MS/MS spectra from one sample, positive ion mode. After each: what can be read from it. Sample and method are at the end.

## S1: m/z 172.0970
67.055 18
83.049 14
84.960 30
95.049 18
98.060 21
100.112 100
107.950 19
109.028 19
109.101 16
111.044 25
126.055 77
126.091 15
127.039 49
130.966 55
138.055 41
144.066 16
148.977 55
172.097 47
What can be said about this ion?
Composition C8H14NO3+; not identified further. Elutes at 589 s.
Peak formulas, by exact mass: 172.097: C8H14NO3+ precursor; 144.066: C6H10NO3+ (C2H4 lost); 138.055: C7H8NO2+ (CH6O lost); 127.039: C6H7O3+ (C2H7N lost); 126.091: C7H12NO+ (CH2O2 lost); 126.055: C6H8NO2+ (C2H6O lost); 111.044: C6H7O2+ (C2H7NO lost); 109.028: C6H5O2+ (C2H9NO lost); 100.112: C6H14N+ (C2O3 lost); 98.060: C5H8NO+ (C3H6O2 lost); 95.049: C6H7O+ (C2H7NO2 lost); 83.049: C5H7O+ (C3H7NO2 lost); 67.055: C5H7+

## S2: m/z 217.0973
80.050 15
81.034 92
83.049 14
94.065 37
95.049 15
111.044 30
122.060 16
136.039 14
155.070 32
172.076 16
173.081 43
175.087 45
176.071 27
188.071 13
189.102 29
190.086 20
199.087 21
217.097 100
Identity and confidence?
Composition C12H13N2O2+; not identified further. Elutes at 539 s.
Peak formulas, by exact mass: 217.097: C12H13N2O2+ precursor; 199.087: C12H11N2O+ (H2O lost); 190.086: C11H12NO2+ (HCN lost); 189.102: C11H13N2O+ (CO lost); 188.071: C11H10NO2+ (CH3N lost); 176.071: C10H10NO2+ (C2H3N lost); 175.087: C10H11N2O+ (C2H2O lost); 172.076: C11H10NO+ (CH3NO lost); 136.039: C7H6NO2+ (C5H7N lost); 122.060: C7H8NO+ (C5H5NO lost); 111.044: C6H7O2+; 95.049: C6H7O+; 94.065: C6H8N+; 83.049: C5H7O+; 81.034: C5H5O+; 80.050: C5H6N+

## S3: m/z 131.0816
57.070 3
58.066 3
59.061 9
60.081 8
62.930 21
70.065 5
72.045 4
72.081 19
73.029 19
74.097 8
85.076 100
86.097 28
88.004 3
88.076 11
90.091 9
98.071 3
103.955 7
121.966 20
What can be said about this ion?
Ion C5H11N2O2+, likely [M+H]+ of C5H10N2O2; structure open. Likely class: Carboxylic acids and derivatives. Elutes at 485 s.
Structure candidates for C5H10N2O2 [M+H]+, most likely first: 5-methylpyrazolidine-3-carboxylic acid, CC1CC(C(=O)O)NN1, p=0.07; O=C(O)C1CCCNN1, p=0.06; 2-(1-aminoethylideneamino)propanoic acid, CC(N)=NC(C)C(=O)O, p=0.03; other, p=0.84
Peak formulas, by exact mass: 88.076: C4H10NO+ (HNCO lost); 85.076: C4H9N2+ (CH2O2 lost); 73.029: C3H5O2+ (C2H6N2 lost); 72.081: C4H10N+ (CHNO2 lost); 72.045: C3H6NO+ (C2H5NO lost); 70.065: C4H8N+ (CH3NO2 lost); 60.081: C3H10N+ (C2HNO2 lost); 59.061: C2H7N2+ (C3H4O2 lost)

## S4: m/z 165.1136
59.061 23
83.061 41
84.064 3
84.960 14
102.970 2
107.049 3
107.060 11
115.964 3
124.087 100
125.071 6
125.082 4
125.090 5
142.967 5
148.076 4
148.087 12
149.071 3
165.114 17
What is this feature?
Composition C8H13N4+; not identified further. Elutes at 492 s.
Peak formulas, by exact mass: 165.114: C8H13N4+ precursor; 148.087: C8H10N3+ (NH3 lost); 125.082: C5H9N4+ (C3H4 lost); 124.087: C6H10N3+ (C2H3N lost); 107.060: C6H7N2+ (C2H6N2 lost); 83.061: C4H7N2+ (C4H6N2 lost); 59.061: C2H7N2+

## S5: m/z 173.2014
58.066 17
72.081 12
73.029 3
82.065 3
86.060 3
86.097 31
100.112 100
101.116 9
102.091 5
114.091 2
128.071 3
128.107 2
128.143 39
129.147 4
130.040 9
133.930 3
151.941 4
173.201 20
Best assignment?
Ion C10H25N2+, likely [M+H]+ of C10H24N2; structure open. Likely class: Organonitrogen compounds. Elutes at 492 s.
Peak formulas, by exact mass: 173.201: C10H25N2+ precursor; 128.143: C8H18N+ (C2H7N lost); 100.112: C6H14N+ (C4H11N lost); 86.097: C5H12N+ (C5H13N lost); 72.081: C4H10N+; 58.066: C3H8N+

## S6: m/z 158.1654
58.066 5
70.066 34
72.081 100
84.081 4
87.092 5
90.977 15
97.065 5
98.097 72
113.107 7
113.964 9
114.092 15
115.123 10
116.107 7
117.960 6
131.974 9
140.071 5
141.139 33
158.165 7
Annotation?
Ion C8H20N3+, likely [M+H]+ of C8H19N3; structure open. Elutes at 493 s.
Peak formulas, by exact mass: 158.165: C8H20N3+ precursor; 141.139: C8H17N2+ (NH3 lost); 115.123: C6H15N2+ (C2H5N lost); 113.107: C6H13N2+ (C2H7N lost); 98.097: C6H12N+ (C2H8N2 lost); 87.092: C4H11N2+ (C4H9N lost); 84.081: C5H10N+ (C3H10N2 lost); 72.081: C4H10N+ (C4H10N2 lost); 70.066: C4H8N+ (C4H12N2 lost); 58.066: C3H8N+

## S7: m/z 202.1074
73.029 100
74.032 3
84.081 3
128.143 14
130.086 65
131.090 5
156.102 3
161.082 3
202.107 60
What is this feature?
Composition C9H16NO4+; not identified further. Likely class: Carboxylic acids and derivatives. Elutes at 485 s.
Peak formulas, by exact mass: 202.107: C9H16NO4+ precursor; 130.086: C6H12NO2+ (C3H4O2 lost); 73.029: C3H5O2+

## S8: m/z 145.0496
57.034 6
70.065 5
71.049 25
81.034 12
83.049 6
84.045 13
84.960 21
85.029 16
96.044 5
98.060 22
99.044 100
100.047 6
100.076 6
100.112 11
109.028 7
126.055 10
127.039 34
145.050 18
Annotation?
Composition C6H9O4+; not identified further. Elutes at 536 s.
Peak formulas, by exact mass: 145.050: C6H9O4+ precursor; 127.039: C6H7O3+ (H2O lost); 109.028: C6H5O2+ (2 H2O lost); 99.044: C5H7O2+ (CH2O2 lost); 85.029: C4H5O2+ (C2H4O2 lost); 83.049: C5H7O+ (CH2O3 lost); 81.034: C5H5O+ (CH2O2 + H2O lost); 71.049: C4H7O+ (C2H2O3 lost); 57.034: C3H5O+ (C3H4O3 lost)

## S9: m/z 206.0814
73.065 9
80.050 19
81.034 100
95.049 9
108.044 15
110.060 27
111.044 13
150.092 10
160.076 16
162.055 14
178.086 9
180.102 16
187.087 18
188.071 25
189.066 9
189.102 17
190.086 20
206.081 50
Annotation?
Ion C11H12NO3+, likely [M+H]+ of C11H11NO3; structure open. Elutes at 555 s.
Peak formulas, by exact mass: 206.081: C11H12NO3+ precursor; 188.071: C11H10NO2+ (H2O lost); 178.086: C10H12NO2+ (CO lost); 162.055: C9H8NO2+ (C2H4O lost); 160.076: C10H10NO+ (CH2O2 lost); 150.092: C9H12NO+ (C2O2 lost); 111.044: C6H7O2+ (C5H5NO lost); 110.060: C6H8NO+ (C5H4O2 lost); 108.044: C6H6NO+ (C5H6O2 lost); 95.049: C6H7O+; 81.034: C5H5O+; 80.050: C5H6N+

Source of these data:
Sample origin: Homo sapiens
Acquired on: Q Exactive
Study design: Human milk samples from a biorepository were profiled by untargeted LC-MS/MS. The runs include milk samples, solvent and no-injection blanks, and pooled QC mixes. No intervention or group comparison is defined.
Sample metadata: material: human milk
